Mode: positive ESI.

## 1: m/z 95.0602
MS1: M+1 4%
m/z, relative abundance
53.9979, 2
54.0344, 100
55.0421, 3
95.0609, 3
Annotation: The ion is C5H7N2+. Estimated probability 1.00. Retention time: 12.1 min. Energy setting: 53.
Peaks:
54.0344: C3H4N+ (loss of C2H3N)
95.0609: C5H7N2+ (precursor)

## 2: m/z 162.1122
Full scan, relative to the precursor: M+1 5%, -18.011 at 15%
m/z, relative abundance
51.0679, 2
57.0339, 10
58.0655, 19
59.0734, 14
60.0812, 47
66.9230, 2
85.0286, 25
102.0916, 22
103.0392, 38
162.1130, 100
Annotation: The ion is C7H16NO3+. Class: Organonitrogen compounds. Estimated probability 1.00. Retention time: 12.1 min. Energy setting: 53.
Peaks:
57.0339: C3H5O+ (loss of C4H11NO2)
58.0655: C3H8N+ (loss of C4H8O3)
60.0812: C3H10N+ (loss of C4H6O3)
85.0286: C4H5O2+ (loss of C3H11NO)
102.0916: C5H12NO+ (loss of C2H4O2)
103.0392: C4H7O3+ (loss of C3H9N)
162.1130: C7H16NO3+ (precursor)

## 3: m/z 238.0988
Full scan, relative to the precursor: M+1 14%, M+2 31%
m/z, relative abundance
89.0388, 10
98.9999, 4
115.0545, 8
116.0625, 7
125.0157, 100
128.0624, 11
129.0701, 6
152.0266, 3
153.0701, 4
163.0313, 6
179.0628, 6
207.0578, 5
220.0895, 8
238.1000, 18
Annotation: Putatively Ketamine (C13H16ClNO, [M+H]+): CNC1(c2ccccc2Cl)CCCCC1=O. Retention time: 12.1 min. Energy setting: 53.
Peaks:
89.0388: C7H5+ (loss of C6H12ClNO)
98.9999: C5H4Cl+ (loss of C8H13NO)
115.0545: C9H7+ (loss of C4H10ClNO)
125.0157: C7H6Cl+ chlorobenzyl
128.0624: C10H8+•
129.0701: C10H9+ (loss of C3H8ClNO)
152.0266: C8H7ClN+ (loss of C5H10O)
163.0313: C10H8Cl+ (loss of C3H9NO)
238.1000: C13H17ClNO+ (precursor)

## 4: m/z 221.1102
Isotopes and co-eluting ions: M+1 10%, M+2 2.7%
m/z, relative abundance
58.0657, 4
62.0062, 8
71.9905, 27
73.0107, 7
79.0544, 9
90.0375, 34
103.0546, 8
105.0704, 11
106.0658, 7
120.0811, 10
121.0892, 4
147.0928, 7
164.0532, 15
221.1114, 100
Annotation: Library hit: Xylazine; C12H16N2S; [M+H]+; Cc1cccc(C)c1NC1=NCCCS1. Class: Benzenoids / Benzene and substituted derivatives. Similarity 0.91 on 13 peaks. Retention time: 12.1 min. Energy setting: 53.
Peaks:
58.0657: C3H8N+ (loss of C9H9NS)
62.0062: CH4NS+ (loss of C11H13N)
71.9905: C2H2NS+ (loss of C10H15N)
73.0107: C3H5S+ (loss of C9H12N2)
90.0375: C3H8NS+ (loss of C9H9N)
103.0546: C8H7+ (loss of C4H10N2S)
105.0704: C8H9+ (loss of C4H8N2S)
106.0658: C7H8N+ (loss of C5H9NS)
120.0811: C8H10N+ (loss of C4H7NS)
121.0892: C8H11N+•
147.0928: C9H11N2+ (loss of C3H6S)
164.0532: C9H10NS+ (loss of C3H7N)
221.1114: C12H17N2S+ (precursor)

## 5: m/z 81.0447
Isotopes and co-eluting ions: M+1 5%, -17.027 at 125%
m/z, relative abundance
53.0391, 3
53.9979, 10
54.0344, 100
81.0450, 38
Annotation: Ion C4H5N2+, likely [M+H]+ of C4H4N2; structure open. Estimated probability 0.91. Retention time: 12.2 min. Energy setting: 53.
Peaks:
54.0344: C3H4N+ (loss of HCN)
81.0450: C4H5N2+ (precursor)
Chance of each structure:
Pyrimidine, c1cncnc1 as [M+H]+, p=0.18
1H-imidazol-5-ylmethanol, OCc1cnc[nH]1 as [M+H-H2O]+, p=0.07
Pyrazine, c1cnccn1 as [M+H]+, p=0.03
none of these, p=0.72

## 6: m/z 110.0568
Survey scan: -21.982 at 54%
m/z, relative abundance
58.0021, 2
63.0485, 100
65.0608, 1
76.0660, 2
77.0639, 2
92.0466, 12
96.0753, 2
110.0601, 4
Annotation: No annotation. Retention time: 12.2 min. Energy setting: 53.

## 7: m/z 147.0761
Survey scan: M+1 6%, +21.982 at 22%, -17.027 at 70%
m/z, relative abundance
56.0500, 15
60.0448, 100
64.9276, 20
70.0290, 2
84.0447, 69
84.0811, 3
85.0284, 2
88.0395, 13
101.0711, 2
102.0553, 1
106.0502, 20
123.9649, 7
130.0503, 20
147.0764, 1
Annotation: The ion is C5H11N2O3+. Class: Carboxylic acids and derivatives. Estimated probability 1.00. Retention time: 12.3 min. Energy setting: 53.
Peaks:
56.0500: C3H6N+ (loss of C2H5NO3)
60.0448: C2H6NO+ (loss of C3H5NO2)
84.0447: C4H6NO+ (loss of CH5NO2)
88.0395: C3H6NO2+ (loss of C2H5NO)
106.0502: C3H8NO3+ (loss of C2H3N)
130.0503: C5H8NO3+ (loss of NH3)
147.0764: C5H11N2O3+ (precursor)

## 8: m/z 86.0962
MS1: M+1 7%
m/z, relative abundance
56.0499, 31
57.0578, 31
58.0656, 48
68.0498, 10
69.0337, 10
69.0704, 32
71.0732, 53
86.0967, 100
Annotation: The ion is C5H12N+. Estimated probability 1.00. Retention time: 12.4 min. Energy setting: 53.
Peaks:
56.0499: C3H6N+ (loss of C2H6)
58.0656: C3H8N+ (loss of C2H4)
69.0704: C5H9+ (loss of NH3)
86.0967: C5H12N+ (precursor)

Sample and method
Species: Rattus norvegicus
Mass spectrometer: Thermo Q Exactive Orbitrap
Preparation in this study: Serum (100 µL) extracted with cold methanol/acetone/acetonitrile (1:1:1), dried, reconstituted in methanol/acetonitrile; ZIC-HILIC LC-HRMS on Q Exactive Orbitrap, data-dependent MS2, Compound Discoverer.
This injection: material: serum; health: chronic social isolation (depression model); time: 3 weeks treatment; treatment: vehicle (saline); group: Chronic social isolation
Project: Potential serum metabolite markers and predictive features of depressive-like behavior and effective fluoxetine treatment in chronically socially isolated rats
